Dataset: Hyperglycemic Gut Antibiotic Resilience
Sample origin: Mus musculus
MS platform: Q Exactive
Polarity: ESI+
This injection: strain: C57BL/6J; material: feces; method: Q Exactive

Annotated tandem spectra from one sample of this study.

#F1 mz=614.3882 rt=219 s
strong (>30%): 84.0808 [C5H10N+] 70.0652 [C4H8N+] 614.3886 [C28H52N7O8+ (precursor)]
medium (5-30%): 129.1022 [C6H13N2O+] 86.0965 [C5H12N+] 215.1392 [C10H19N2O3+] 207.0652 [C11H11O4+] 136.0759 [C8H10NO+] 147.0441 [C9H7O2+] 119.0492 [C8H7O+] 72.0808 [C4H10N+] 173.1287 [C8H17N2O2+]
weak (<5%): 110.0715 [C5H8N3+] 171.1125 [C8H15N2O2+] 116.0706 [C5H10NO2+] 84.0443 [C4H6NO+] 175.0395 [C10H7O3+] 382.2442
Annotation?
Likely formula C28H51N7O8 ([M+H]+, ion C28H52N7O8+). Likely class: Polypeptides.

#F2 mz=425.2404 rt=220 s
strong (>30%): 70.0652 [C4H8N+] 213.1234 [C10H17N2O3+] 72.0808 [C4H10N+]
medium (5-30%): 116.0707 [C5H10NO2+] 84.0809 [C5H10N+] 147.0918 [C9H11N2+] 425.2414 [C20H33N4O6+ (precursor)]
weak (<5%): 120.0807 [C8H10N+] 86.0964 [C5H12N+] 341.1501 389.1706 130.0862 148.1122 215.1389 55.0545 216.1418 84.0444 407.1832
Identity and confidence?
Composition C20H33N4O6+; not identified further.

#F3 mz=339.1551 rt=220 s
strong (>30%): 151.0392 [C8H7O3+] 141.0659 [C6H9N2O2+] 213.0870 [C9H13N2O4+]
medium (5-30%): 195.0766 [C9H11N2O3+] 84.0808 [C5H10N+] 234.1125 [C13H16NO3+] 189.1235 [C8H17N2O3+] 129.1023 [C6H13N2O+] 177.0548 [C10H9O3+] 127.0390 [C6H7O3+] 339.1563 [C16H23N2O6+ (precursor)] 145.0284 [C9H5O2+] 180.0765
weak (<5%): 70.0651 [C4H8N+] 151.0610 [C5H11O5+] 86.0964 [C5H12N+] 120.0808 130.0866
Identity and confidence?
Likely formula C16H22N2O6 ([M+H]+, ion C16H23N2O6+). Likely class: Carboxylic acids and derivatives.
Candidates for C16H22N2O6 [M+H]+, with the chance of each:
- COc1cccc(C(=O)NCCCCC(NC(C)=O)C(=O)O)c1O (in silico): 6%
- COc1cc(C(=O)NCCCCC(NC(C)=O)C(=O)O)ccc1O (in silico): 5%
- COc1ccc(O)c(C(=O)NCCCCC(NC(C)=O)C(=O)O)c1 (in silico): 5%
- none of these: 84%

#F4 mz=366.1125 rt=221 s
strong (>30%): 160.0428 [C6H10NO2S+] 114.0373 [C5H8NS+]
medium (5-30%): 113.0347 [C4H5N2O2+] 207.0766 [C10H11N2O3+] 84.0808 [C5H10N+] 85.0397 [C3H5N2O+]
weak (<5%): 87.0264 [C4H7S+] 120.0810 190.1227 70.0652
What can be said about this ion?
Likely formula C16H19N3O5S ([M+H]+, ion C16H20N3O5S+). Likely class: Peptidomimetics.
Candidates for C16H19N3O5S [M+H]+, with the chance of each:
- amoxicillin diketopiperazine, CC1(C)SC(C2NC(=O)C(c3ccc(O)cc3)NC2=O)NC1C(=O)O: 18%
- none of these: 82%

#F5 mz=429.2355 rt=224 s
strong (>30%): 72.0808 [C4H10N+] 70.0652 [C4H8N+] 187.1077 [C8H15N2O3+] 116.0707 [C5H10NO2+] 86.0964 [C5H12N+] 215.1031 [C9H15N2O4+]
medium (5-30%): 84.0808 [C5H10N+] 314.1716 [C14H24N3O5+] 74.0601 [C3H8NO+] 201.0873 [C8H13N2O4+] 173.0925 [C7H13N2O3+] 296.1623 [C14H22N3O4+] 269.1505 [C13H21N2O4+] 215.1389 [C10H19N2O3+] 128.0706 [C6H10NO2+] 229.1545 [C11H21N2O3+] 55.0546 [C4H7+] 286.1755 [C13H24N3O4+]
What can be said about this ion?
Likely formula C19H32N4O7 ([M+H]+, ion C19H33N4O7+).

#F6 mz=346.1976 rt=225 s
strong (>30%): 86.0964 [C5H12N+] 201.1235 [C9H17N2O3+]
medium (5-30%): 72.0808 [C4H10N+] 229.1181 [C10H17N2O4+] 84.0808 [C5H10N+] 74.0236 [C2H4NO2+] 155.1180 [C8H15N2O+] 118.0864 [C5H12NO2+] 70.0653 [C4H8N+] 175.1225 [C11H15N2+] 104.0528 127.0866 [C6H11N2O+] 105.0336 [C7H5O+] 107.0490 [C7H7O+]
weak (<5%): 150.0582 167.0697 55.0546 88.0394
Best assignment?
Likely formula C15H27N3O6 ([M+H]+, ion C15H28N3O6+).
Candidates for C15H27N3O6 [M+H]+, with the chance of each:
- Leu-Asp-Val, CC(C)CC(N)C(=O)NC(CC(=O)O)C(=O)NC(C(=O)O)C(C)C: 14%
- Asp-Leu-Val, CC(C)CC(NC(=O)C(N)CC(=O)O)C(=O)NC(C(=O)O)C(C)C: 13%
- Asp-Ile-Val, CCC(C)C(NC(=O)C(N)CC(=O)O)C(=O)NC(C(=O)O)C(C)C: 8%
- Ile-Asp-Val, CCC(C)C(N)C(=O)NC(CC(=O)O)C(=O)NC(C(=O)O)C(C)C: 5%
- none of these: 60%

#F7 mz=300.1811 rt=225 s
strong (>30%): 265.1435 [C15H21O4+ (loss of H2O + NH3)] 86.0965 211.1081 247.1324 [C15H19O3+ (loss of 2 H2O + NH3)] 99.0555
medium (5-30%): 169.0610 70.0652 141.1024 135.0806 [C9H11O+] 105.0701 [C8H9+] 119.0857 [C9H11+] 175.0753 84.0809 85.0396 159.1174 [C12H15+] 203.1071 [C13H15O2+ (loss of C2H11NO3)] 147.0806 [C10H11O+] 67.0543 [C5H7+]
Best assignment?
Composition C15H26NO5+; not identified further.

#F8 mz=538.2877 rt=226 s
strong (>30%): 209.1537 [C13H21O2+] 70.0653
medium (5-30%): 115.0389 [C5H7O3+] 133.1012 [C10H13+] 227.1643 [C13H23O3+] 69.0335 [C4H5O+] 97.0284 [C5H5O2+] 84.0809 191.1431 [C13H19O+] 133.0498 [C5H9O4+] 109.1012 [C8H13+] 167.1430 [C11H19O+] 85.0284 [C4H5O2+] 87.0441 [C4H7O2+] 151.1119 [C10H15O+] 107.0857 [C8H11+] 109.0649 [C7H9O+] 83.0493 [C5H7O+]
Best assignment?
Composition C24H44NO12+; not identified further.

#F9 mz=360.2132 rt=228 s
strong (>30%): 86.0965 [C5H12N+] 215.1392 [C10H19N2O3+] 70.0652 [C4H8N+] 70.0288 [C3H4NO+] 102.0551 [C4H8NO2+]
medium (5-30%): 201.1237 [C9H17N2O3+] 243.1338 [C11H19N2O4+] 170.1176 [C9H16NO2+] 72.0809 [C4H10N+] 189.1023 [C11H13N2O+] 245.0923 116.0706 [C5H10NO2+] 120.0809 [C8H10N+] 156.1024 [C8H14NO2+] 84.0810 [C5H10N+] 217.0976 88.0393 [C3H6NO2+] 229.1181 [C10H17N2O4+]
What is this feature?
Likely formula C16H29N3O6 ([M+H]+, ion C16H30N3O6+).

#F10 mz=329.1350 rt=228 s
strong (>30%): 57.0702 [C4H9+] 179.0453 [C8H7N2O3+] 191.0453 209.0557 [C9H9N2O4+] 125.0347 [C5H5N2O2+]
medium (5-30%): 70.0653 [C4H8N+] 155.0454 [C6H7N2O3+] 84.0809 [C5H10N+] 85.0648 [C5H9O+] 163.0502 [C8H7N2O2+] 151.0505 [C7H7N2O2+] 139.0503 [C6H7N2O2+] 86.0965 [C5H12N+] 311.1252 [C14H19N2O6+ (loss of H2O)] 100.0394 [C4H6NO2+] 167.0452 [C7H7N2O3+] 227.0656 [C9H11N2O5+] 210.0912
Which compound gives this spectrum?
Likely formula C14H20N2O7 ([M+H]+, ion C14H21N2O7+).

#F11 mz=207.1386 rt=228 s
strong (>30%): 95.0856 [C7H11+] 91.0543 [C7H7+] 149.0963 [C10H13O+ (loss of C3H6O)] 119.0493 [C8H7O+ (loss of C5H12O)] 175.0392 147.0441 123.0806 [C8H11O+ (loss of C5H8O)] 207.1380 [C13H19O2+ (precursor)]
medium (5-30%): 67.0543 [C5H7+] 119.0857 [C9H11+ (loss of C4H8O2)] 105.0702 [C8H9+] 189.1275 [C13H17O+ (loss of H2O)] 85.0647 [C5H9O+] 107.0857 [C8H11+] 147.1168 [C11H15+ (loss of C2H4O2)] 121.1012 [C9H13+ (loss of C4H6O2)] 93.0700 [C7H9+] 58.0655
What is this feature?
Composition C13H19O2+; not identified further.

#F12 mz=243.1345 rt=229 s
strong (>30%): 86.0965 [C5H12N+] 84.0445 [C4H6NO+] 197.1287 [C10H17N2O2+ (loss of CH2O2)] 132.1021 [C6H14NO2+]
medium (5-30%): 243.1335 [C11H19N2O4+ (precursor)] 70.0653 [C4H8N+]
weak (<5%): 69.0700 [C5H9+] 129.0659 [C5H9N2O2+] 56.0498 [C3H6N+] 119.0862 [C9H11+] 91.0543 84.0809 [C5H10N+] 215.1176 113.0598 81.0700 215.1375 72.0811 [C4H10N+] 116.0708 [C5H10NO2+]
Identity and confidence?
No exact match. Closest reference: Pyroglutamylvaline, CC(C)C(NC(=O)C1CCC(=O)N1)C(=O)O ([M+H]+ 229.1183), shifted by +14.0157 (+CH2). Formula C11H18N2O4, [M+H]+. Reads as one more CH2 (methylated form or homolog). The scaffold is a hypothesis. May be an in-source fragment of F9.
